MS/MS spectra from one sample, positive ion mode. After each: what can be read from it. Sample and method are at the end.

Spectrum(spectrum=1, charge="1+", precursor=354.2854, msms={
    59.0501: (20.56, "C3H7O+"),
    87.0448: (10.56, "C4H7O2+"),
    101.0968: 3.08,
    103.0760: (100.00, "C5H11O2+"),
    104.0793: 3.88,
    119.0707: 3.44,
    163.1331: 3.05,
    175.1332: (7.16, "C9H19O3+ (loss of C8H21NO3)")
})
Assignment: Ion C17H40NO6+, likely [M+NH4]+ of C17H36O6; structure open. Likely class: Organooxygen compounds. Retention 10.4 min.
Possible structures for C17H36O6 [M+NH4]+ (probability): CCCCOCCOCCOCOCCOCCOCCCC (0.42); not listed (0.58)

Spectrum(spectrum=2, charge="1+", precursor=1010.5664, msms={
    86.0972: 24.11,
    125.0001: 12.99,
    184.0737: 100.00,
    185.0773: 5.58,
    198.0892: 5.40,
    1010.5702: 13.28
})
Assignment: Not annotated. Retention 10.7 min.

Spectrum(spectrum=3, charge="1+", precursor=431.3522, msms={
    57.0709: (12.99, "C4H9+"),
    69.0708: (8.19, "C5H9+"),
    71.0864: (16.76, "C5H11+"),
    81.0707: (6.67, "C6H9+"),
    83.0864: (6.82, "C6H11+"),
    85.1019: (10.92, "C6H13+"),
    95.0861: (7.98, "C7H11+"),
    137.0600: (9.49, "C8H9O2+"),
    151.0757: (30.08, "C9H11O2+"),
    165.0550: (13.20, "C9H9O3+"),
    165.0911: (11.17, "C10H13O2+"),
    167.0706: (100.00, "C9H11O3+"),
    168.0736: 7.26,
    179.0708: (7.26, "C10H11O3+"),
    189.0912: (7.65, "C12H13O2+"),
    193.0867: (11.44, "C11H13O3+"),
    207.1021: (15.75, "C12H15O3+"),
    431.3527: (91.65, "C28H47O3+ (precursor)")
})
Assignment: Ion formula C28H47O3+; adduct and structure open. Likely class: Prenol lipids. Retention 10.3 min.

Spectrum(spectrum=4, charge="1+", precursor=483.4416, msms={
    55.0553: (5.83, "C4H7+"),
    57.0708: (86.73, "C4H9+"),
    59.0612: 27.00,
    71.0863: (100.00, "C5H11+"),
    73.0293: (4.80, "C3H5O2+"),
    83.0495: (5.11, "C5H7O+"),
    85.1020: (68.64, "C6H13+"),
    88.1127: 6.37,
    89.0605: 5.10,
    91.9328: 30.76,
    97.1019: (5.41, "C7H13+"),
    99.1173: (9.79, "C7H15+"),
    101.0605: (59.97, "C5H9O2+"),
    111.0446: (55.94, "C6H7O2+"),
    129.0551: (55.37, "C6H9O3+"),
    147.0654: (31.02, "C6H11O4+"),
    297.2443: (27.63, "C18H33O3+ (loss of C12H26O)"),
    467.6790: 6.10
})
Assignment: Ion C30H59O4+, likely [M+H]+ of C30H58O4; structure open. Likely class: Fatty Acyls. Retention 10.4 min.
Possible structures for C30H58O4 [M+H]+ (probability): bis(10-methylundecyl) hexanedioate, CC(C)CCCCCCCCCOC(=O)CCCCC(=O)OCCCCCCCCCC(C)C (0.24); didodecyl hexanedioate, CCCCCCCCCCCCOC(=O)CCCCC(=O)OCCCCCCCCCCCC (0.09); bis(2-ethyldecyl) hexanedioate, CCCCCCCCC(CC)COC(=O)CCCCC(=O)OCC(CC)CCCCCCCC (0.05); bis(2-butyloctyl) hexanedioate, CCCCCCC(CCCC)COC(=O)CCCCC(=O)OCC(CCCC)CCCCCC (0.04); not listed (0.58)

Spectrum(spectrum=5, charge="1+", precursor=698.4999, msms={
    57.0708: (7.56, "C4H9+"),
    59.0613: 9.73,
    71.0864: (11.99, "C5H11+"),
    81.0707: (9.03, "C6H9+"),
    85.1019: (8.18, "C6H13+"),
    91.9295: 8.61,
    95.0862: (10.55, "C7H11+"),
    97.1018: (5.10, "C7H13+"),
    107.0863: (8.48, "C8H11+"),
    109.1019: (6.27, "C8H13+"),
    111.0445: (9.63, "C6H7O2+"),
    119.0860: (100.00, "C9H11+"),
    129.0550: (5.75, "C6H9O3+"),
    135.0808: (9.31, "C9H11O+"),
    267.2691: (8.46, "C18H35O+"),
    413.3267: (24.58, "C24H45O5+"),
    529.3875: (7.27, "C33H53O5+ (loss of C9H15NO2)"),
    547.4013: (16.05, "C33H55O6+ (loss of C9H13NO)")
})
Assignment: Ion C42H68NO7+, likely [M+NH4]+ of C42H64O7; structure open. Retention 10.6 min.
Possible structures for C42H64O7 [M+NH4]+ (probability): CCCCCCCCCCCCCCCCCC(=O)OCC(O)C1OC(c2ccc(C)c(C)c2)OC2COC(c3ccc(C)c(C)c3)OC21 (0.47); not listed (0.53)

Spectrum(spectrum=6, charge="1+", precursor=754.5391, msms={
    59.0613: 3.06,
    74.0974: (26.42, "C4H12N+"),
    86.0973: (19.12, "C5H12N+"),
    91.9305: 6.71,
    125.0004: (9.51, "C2H6O4P+"),
    184.0738: (100.00, "C5H15NO4P+"),
    754.5396: (9.81, "C42H77NO8P+ (precursor)")
})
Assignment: PC 34:4, C42H76NO8P, [M+H]+; phosphatidylcholine by its class-specific fragments. Sum composition; the individual chains are not resolved. Retention 10.4 min.

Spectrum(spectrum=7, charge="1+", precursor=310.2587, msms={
    57.0707: (7.66, "C4H9+"),
    59.0500: (31.27, "C3H7O+"),
    87.0447: (10.30, "C4H7O2+"),
    91.9285: 8.64,
    91.9346: 3.84,
    101.0968: (6.02, "C6H13O+"),
    103.0760: (100.00, "C5H11O2+"),
    131.1071: (15.45, "C7H15O2+ (loss of C8H21NO3)"),
    175.1337: 5.53,
    209.1175: 8.35,
    237.1125: 5.35,
    246.9436: 5.06
})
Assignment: Ion C15H36NO5+, likely [M+NH4]+ of C15H32O5; structure open. Likely class: Organooxygen compounds. Retention 10.3 min.
Possible structures for C15H32O5 [M+NH4]+ (probability): CCCCOCCOCCOCOCCOCCCC (in silico) (0.19); not listed (0.81)

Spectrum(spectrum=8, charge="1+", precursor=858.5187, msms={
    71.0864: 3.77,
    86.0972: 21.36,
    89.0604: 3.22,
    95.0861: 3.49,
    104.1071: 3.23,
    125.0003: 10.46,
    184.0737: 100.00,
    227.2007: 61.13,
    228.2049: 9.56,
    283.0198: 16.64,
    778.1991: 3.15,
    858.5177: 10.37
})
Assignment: Unassigned. Retention 10.6 min.

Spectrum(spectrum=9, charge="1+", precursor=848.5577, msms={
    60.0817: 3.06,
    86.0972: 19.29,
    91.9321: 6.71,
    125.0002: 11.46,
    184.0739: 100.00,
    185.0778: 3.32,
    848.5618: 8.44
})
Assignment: Unknown. Retention 10.6 min.

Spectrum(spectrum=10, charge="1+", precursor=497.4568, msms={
    55.0550: 3.76,
    57.0708: (93.51, "C4H9+"),
    59.0611: 9.15,
    71.0863: (100.00, "C5H11+"),
    83.0498: (9.96, "C5H7O+"),
    85.1019: (67.97, "C6H13+"),
    87.0446: (7.40, "C4H7O2+"),
    99.1175: (11.80, "C7H15+"),
    101.0603: (47.63, "C5H9O2+"),
    104.1074: 8.58,
    111.0446: (48.02, "C6H7O2+"),
    113.1328: (7.56, "C8H17+"),
    129.0550: (50.29, "C6H9O3+"),
    147.0654: (38.40, "C6H11O4+"),
    184.0738: 7.78,
    297.2436: (17.48, "C18H33O3+"),
    311.2589: (13.29, "C19H35O3+ (loss of C12H26O)"),
    315.2513: 5.75
})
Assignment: Ion formula C31H61O4+; adduct and structure open. Likely class: Fatty Acyls. Retention 10.7 min.

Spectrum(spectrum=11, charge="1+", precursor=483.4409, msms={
    55.0552: (6.66, "C4H7+"),
    57.0708: (100.00, "C4H9+"),
    59.0612: 47.74,
    71.0864: (86.53, "C5H11+"),
    73.0293: (7.59, "C3H5O2+"),
    85.1020: (68.78, "C6H13+"),
    86.1051: 5.79,
    88.1128: 5.37,
    89.0601: 6.48,
    91.9324: 34.70,
    99.1173: (11.58, "C7H15+"),
    101.0603: (59.33, "C5H9O2+"),
    111.0448: (44.64, "C6H7O2+"),
    129.0553: (55.41, "C6H9O3+"),
    147.0652: (43.47, "C6H11O4+"),
    283.2274: (6.89, "C17H31O3+"),
    297.2435: (36.53, "C18H33O3+ (loss of C12H26O)"),
    464.0366: 6.98
})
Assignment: Ion C30H59O4+, likely [M+H]+ of C30H58O4; structure open. Likely class: Fatty Acyls. Retention 10.5 min.
Possible structures for C30H58O4 [M+H]+ (probability): bis(10-methylundecyl) hexanedioate, CC(C)CCCCCCCCCOC(=O)CCCCC(=O)OCCCCCCCCCC(C)C (0.24); didodecyl hexanedioate, CCCCCCCCCCCCOC(=O)CCCCC(=O)OCCCCCCCCCCCC (0.09); bis(2-ethyldecyl) hexanedioate, CCCCCCCCC(CC)COC(=O)CCCCC(=O)OCC(CC)CCCCCCCC (0.05); bis(2-butyloctyl) hexanedioate, CCCCCCC(CCCC)COC(=O)CCCCC(=O)OCC(CCCC)CCCCCC (0.04); not listed (0.58)

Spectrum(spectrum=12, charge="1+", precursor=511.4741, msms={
    57.0708: (74.76, "C4H9+"),
    59.0613: 3.43,
    71.0864: (100.00, "C5H11+"),
    83.0498: (5.24, "C5H7O+"),
    85.1020: (64.45, "C6H13+"),
    89.0604: 6.33,
    91.9324: 6.79,
    99.1173: (10.61, "C7H15+"),
    101.0605: (34.69, "C5H9O2+"),
    111.0447: (32.52, "C6H7O2+"),
    113.1330: (8.02, "C8H17+"),
    127.1484: (5.65, "C9H19+"),
    129.0550: (40.87, "C6H9O3+"),
    147.0656: (29.37, "C6H11O4+"),
    311.2581: (27.69, "C19H35O3+"),
    329.2691: (8.18, "C19H37O4+ (loss of C13H26)"),
    469.3287: 26.76,
    470.3336: 27.15
})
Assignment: Ion formula C32H63O4+; adduct and structure open. Likely class: Fatty Acyls. Retention 10.6 min.

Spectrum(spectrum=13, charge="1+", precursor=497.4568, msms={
    55.0551: (7.50, "C4H7+"),
    57.0708: (79.64, "C4H9+"),
    59.0614: 11.32,
    71.0864: (100.00, "C5H11+"),
    73.0293: (7.41, "C3H5O2+"),
    83.0498: (8.96, "C5H7O+"),
    85.1020: (62.16, "C6H13+"),
    87.0449: (6.91, "C4H7O2+"),
    91.9298: 9.02,
    99.1176: (12.72, "C7H15+"),
    101.0605: (38.40, "C5H9O2+"),
    111.0447: (36.47, "C6H7O2+"),
    113.1333: (6.63, "C8H17+"),
    129.0551: (51.76, "C6H9O3+"),
    147.0654: (33.86, "C6H11O4+"),
    184.0737: 11.18,
    297.2428: (17.15, "C18H33O3+"),
    311.2583: (9.59, "C19H35O3+ (loss of C12H26O)")
})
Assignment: Ion formula C31H61O4+; adduct and structure open. Likely class: Fatty Acyls. Retention 10.5 min.

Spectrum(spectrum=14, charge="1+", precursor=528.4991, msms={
    57.0708: (93.07, "C4H9+"),
    59.0614: 20.17,
    71.0864: (100.00, "C5H11+"),
    73.0292: (5.98, "C3H5O2+"),
    83.0500: (6.81, "C5H7O+"),
    85.1019: (75.15, "C6H13+"),
    88.1127: 13.48,
    91.9316: 12.23,
    99.1176: (5.99, "C7H15+"),
    101.0603: (49.63, "C5H9O2+"),
    111.0447: (48.00, "C6H7O2+"),
    113.1332: (13.13, "C8H17+"),
    129.0550: (45.19, "C6H9O3+"),
    147.0655: (33.57, "C6H11O4+"),
    311.2582: 56.98,
    329.2680: (22.60, "C19H37O4+ (loss of C13H29N)"),
    469.3291: 10.49,
    511.4745: (25.66, "C32H63O4+ (loss of NH3)")
})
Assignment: Ion formula C32H66NO4+; adduct and structure open. Likely class: Fatty Acyls. Retention 10.5 min.

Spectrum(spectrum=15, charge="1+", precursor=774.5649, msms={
    59.0611: 6.60,
    86.0972: (16.42, "C5H12N+"),
    125.0000: (9.70, "C2H6O4P+"),
    184.0737: (100.00, "C5H15NO4P+"),
    227.2009: (5.37, "C14H27O2+"),
    774.5627: (12.68, "C42H81NO9P+ (precursor)")
})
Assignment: Ion formula C42H81NO9P+; adduct and structure open. Likely class: Glycerophospholipids. Retention 10.7 min.

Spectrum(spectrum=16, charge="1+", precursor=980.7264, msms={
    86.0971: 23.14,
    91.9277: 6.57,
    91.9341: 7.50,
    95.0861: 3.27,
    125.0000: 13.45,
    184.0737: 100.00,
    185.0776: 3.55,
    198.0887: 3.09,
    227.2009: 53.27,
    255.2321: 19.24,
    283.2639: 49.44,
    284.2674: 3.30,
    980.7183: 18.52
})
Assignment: Unassigned. Retention 10.6 min.

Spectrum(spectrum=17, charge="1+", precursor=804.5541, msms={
    60.0817: 3.27,
    86.0972: (20.91, "C5H12N+"),
    125.0002: (10.37, "C2H6O4P+"),
    184.0738: (100.00, "C5H15NO4P+"),
    804.5529: (9.16, "C46H79NO8P+ (precursor)")
})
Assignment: Lipid: PC 38:7 (C46H78NO8P, [M+H]+). Retention 10.5 min.

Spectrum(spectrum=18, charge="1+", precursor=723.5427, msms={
    57.0714: (5.25, "C4H9+"),
    59.0613: (39.31, "C2H7N2+"),
    61.0563: 5.29,
    71.0736: 7.31,
    86.0973: (57.28, "C5H12N+"),
    88.1127: (33.42, "C5H14N+"),
    89.0609: 5.69,
    91.9310: 8.80,
    146.9820: 60.74,
    534.3358: 6.31,
    540.4758: 82.18,
    541.4765: 28.47,
    664.4714: (54.64, "C36H68NNaO6P+ (loss of C3H9N)"),
    665.4752: 9.95,
    723.5436: (100.00, "C39H77N2NaO6P+ (precursor)")
})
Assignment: [M+Na]+ of SM 34:2;O2, C39H77N2O6P. Retention 10.4 min.

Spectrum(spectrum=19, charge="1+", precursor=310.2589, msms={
    57.0708: (9.00, "C4H9+"),
    59.0500: (37.01, "C3H7O+"),
    75.0449: 3.25,
    87.0447: (6.33, "C4H7O2+"),
    91.9313: 16.27,
    103.0760: (100.00, "C5H11O2+"),
    131.1071: (17.15, "C7H15O2+ (loss of C8H21NO3)"),
    175.1333: 5.87,
    209.1173: 11.76,
    237.1131: 6.39,
    246.9433: 6.40
})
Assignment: Ion C15H36NO5+, likely [M+NH4]+ of C15H32O5; structure open. Likely class: Organooxygen compounds. Retention 10.7 min.
Possible structures for C15H32O5 [M+NH4]+ (probability): CCCCOCCOCCOCOCCOCCCC (in silico) (0.19); not listed (0.81)

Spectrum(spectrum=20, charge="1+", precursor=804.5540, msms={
    60.0816: (4.27, "C3H10N+"),
    73.0292: 3.55,
    86.0972: (16.86, "C5H12N+"),
    91.9330: 5.87,
    124.9999: (10.68, "C2H6O4P+"),
    184.0737: (100.00, "C5H15NO4P+"),
    804.5563: (9.94, "C46H79NO8P+ (precursor)")
})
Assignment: Fragments are those of a phosphatidylcholine. Mass fits PC 38:7, C46H78NO8P, as [M+H]+. Retention 10.6 min.

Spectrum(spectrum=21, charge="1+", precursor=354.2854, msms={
    59.0500: (21.92, "C3H7O+"),
    87.0448: (11.22, "C4H7O2+"),
    101.0967: 3.58,
    103.0759: (100.00, "C5H11O2+"),
    104.0792: 3.63,
    119.0707: 3.29,
    163.1332: 3.07,
    175.1331: (6.95, "C9H19O3+ (loss of C8H21NO3)")
})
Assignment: Ion C17H40NO6+, likely [M+NH4]+ of C17H36O6; structure open. Likely class: Organooxygen compounds. Retention 10.7 min.
Possible structures for C17H36O6 [M+NH4]+ (probability): CCCCOCCOCCOCOCCOCCOCCCC (0.42); not listed (0.58)

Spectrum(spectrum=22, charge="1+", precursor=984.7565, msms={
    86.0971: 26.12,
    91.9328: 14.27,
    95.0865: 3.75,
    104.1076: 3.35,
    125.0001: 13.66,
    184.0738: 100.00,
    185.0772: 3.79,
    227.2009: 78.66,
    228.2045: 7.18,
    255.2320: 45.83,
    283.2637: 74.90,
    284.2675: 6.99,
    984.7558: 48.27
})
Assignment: Not annotated. Retention 10.6 min.

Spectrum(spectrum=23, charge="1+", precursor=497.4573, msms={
    55.0552: (5.69, "C4H7+"),
    57.0708: (80.52, "C4H9+"),
    59.0612: 7.94,
    71.0864: (100.00, "C5H11+"),
    73.0290: (5.50, "C3H5O2+"),
    83.0499: (9.64, "C5H7O+"),
    85.1019: (72.12, "C6H13+"),
    87.0448: (6.41, "C4H7O2+"),
    99.1173: (13.79, "C7H15+"),
    101.0604: (46.58, "C5H9O2+"),
    104.1075: 6.90,
    111.0446: (39.43, "C6H7O2+"),
    113.1331: (8.32, "C8H17+"),
    129.0550: (52.83, "C6H9O3+"),
    147.0654: (33.23, "C6H11O4+"),
    184.0736: 10.22,
    297.2429: (15.10, "C18H33O3+"),
    311.2592: (14.61, "C19H35O3+ (loss of C12H26O)")
})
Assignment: Ion formula C31H61O4+; adduct and structure open. Likely class: Fatty Acyls. Retention 10.4 min.

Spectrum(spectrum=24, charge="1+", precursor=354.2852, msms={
    59.0501: (21.47, "C3H7O+"),
    87.0448: (10.88, "C4H7O2+"),
    101.0968: 3.59,
    103.0760: (100.00, "C5H11O2+"),
    104.0793: 3.56,
    119.0708: 3.38,
    163.1331: 3.07,
    175.1333: (6.83, "C9H19O3+ (loss of C8H21NO3)")
})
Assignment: Ion C17H40NO6+, likely [M+NH4]+ of C17H36O6; structure open. Likely class: Organooxygen compounds. Retention 10.5 min.
Possible structures for C17H36O6 [M+NH4]+ (probability): CCCCOCCOCCOCOCCOCCOCCCC (0.42); not listed (0.58)

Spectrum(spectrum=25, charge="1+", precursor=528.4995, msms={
    57.0708: (92.53, "C4H9+"),
    59.0613: 19.97,
    71.0864: (100.00, "C5H11+"),
    83.0866: (5.39, "C6H11+"),
    85.1019: (69.29, "C6H13+"),
    88.1128: 11.40,
    91.9329: 8.93,
    99.1174: (11.47, "C7H15+"),
    101.0604: (44.43, "C5H9O2+"),
    111.0447: (35.25, "C6H7O2+"),
    113.1329: (5.40, "C8H17+"),
    129.0551: (51.86, "C6H9O3+"),
    147.0655: (32.64, "C6H11O4+"),
    311.2594: 51.76,
    312.2607: 4.57,
    329.2703: (19.10, "C19H37O4+ (loss of C13H29N)"),
    469.3317: 12.52,
    511.4714: (30.74, "C32H63O4+ (loss of NH3)")
})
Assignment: Ion formula C32H66NO4+; adduct and structure open. Likely class: Fatty Acyls. Retention 10.4 min.

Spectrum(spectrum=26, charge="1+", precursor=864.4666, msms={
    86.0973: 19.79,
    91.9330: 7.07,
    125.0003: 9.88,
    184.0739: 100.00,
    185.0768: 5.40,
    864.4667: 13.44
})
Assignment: Not annotated. Retention 10.5 min.

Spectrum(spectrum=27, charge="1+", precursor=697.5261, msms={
    59.0613: (100.00, "C2H7N2+"),
    60.0646: 6.52,
    70.0990: 3.38,
    86.0971: (27.66, "C5H12N+"),
    89.0604: 5.89,
    91.9319: 12.96,
    119.0863: (8.02, "C9H11+"),
    146.9821: 27.32,
    356.0400: 4.55,
    469.7017: 4.84,
    514.4612: 55.71,
    587.1785: 4.31,
    638.4524: (27.05, "C34H66NNaO6P+ (loss of C3H9N)"),
    639.4666: 5.40,
    697.5248: (49.19, "C37H75N2NaO6P+ (precursor)")
})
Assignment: Ion C37H75N2NaO6P+, likely [M+Na]+ of C37H75N2O6P; structure open. Likely class: Sphingolipids. Retention 10.3 min.

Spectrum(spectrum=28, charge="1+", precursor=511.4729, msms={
    55.0551: (7.55, "C4H7+"),
    57.0708: (77.93, "C4H9+"),
    59.0613: 16.56,
    71.0864: (100.00, "C5H11+"),
    73.0292: (7.39, "C3H5O2+"),
    83.0500: (7.64, "C5H7O+"),
    85.1020: (58.20, "C6H13+"),
    91.9311: 13.20,
    99.1175: (9.53, "C7H15+"),
    101.0604: (28.66, "C5H9O2+"),
    111.0447: (41.06, "C6H7O2+"),
    113.1331: (6.90, "C8H17+"),
    129.0551: (45.53, "C6H9O3+"),
    147.0658: (30.93, "C6H11O4+"),
    311.2584: (31.81, "C19H35O3+"),
    469.3301: 29.10,
    470.3332: 36.74,
    471.3357: 6.27
})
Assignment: Ion formula C32H63O4+; adduct and structure open. Likely class: Fatty Acyls. Retention 10.5 min.

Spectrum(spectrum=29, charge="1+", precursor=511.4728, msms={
    57.0708: (80.47, "C4H9+"),
    59.0613: 9.68,
    71.0864: (100.00, "C5H11+"),
    73.0291: (8.68, "C3H5O2+"),
    83.0499: (9.77, "C5H7O+"),
    85.0292: (8.44, "C4H5O2+"),
    85.1019: (63.77, "C6H13+"),
    89.0605: 3.10,
    91.9290: 3.34,
    99.1176: (6.37, "C7H15+"),
    101.0603: (42.63, "C5H9O2+"),
    111.0446: (36.52, "C6H7O2+"),
    129.0551: (40.50, "C6H9O3+"),
    147.0655: (34.67, "C6H11O4+"),
    311.2588: (26.98, "C19H35O3+"),
    329.2688: (6.26, "C19H37O4+ (loss of C13H26)"),
    469.3286: 35.06,
    470.3332: 39.48
})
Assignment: Ion formula C32H63O4+; adduct and structure open. Likely class: Fatty Acyls. Retention 10.3 min.

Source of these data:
Species: Homo sapiens
Acquired on: Q-Exactive
Preparation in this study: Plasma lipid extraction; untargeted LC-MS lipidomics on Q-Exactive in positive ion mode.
Method: positive mode LC-MS, Q-Exactive
Clinical group: normal control
Material: plasma
Study: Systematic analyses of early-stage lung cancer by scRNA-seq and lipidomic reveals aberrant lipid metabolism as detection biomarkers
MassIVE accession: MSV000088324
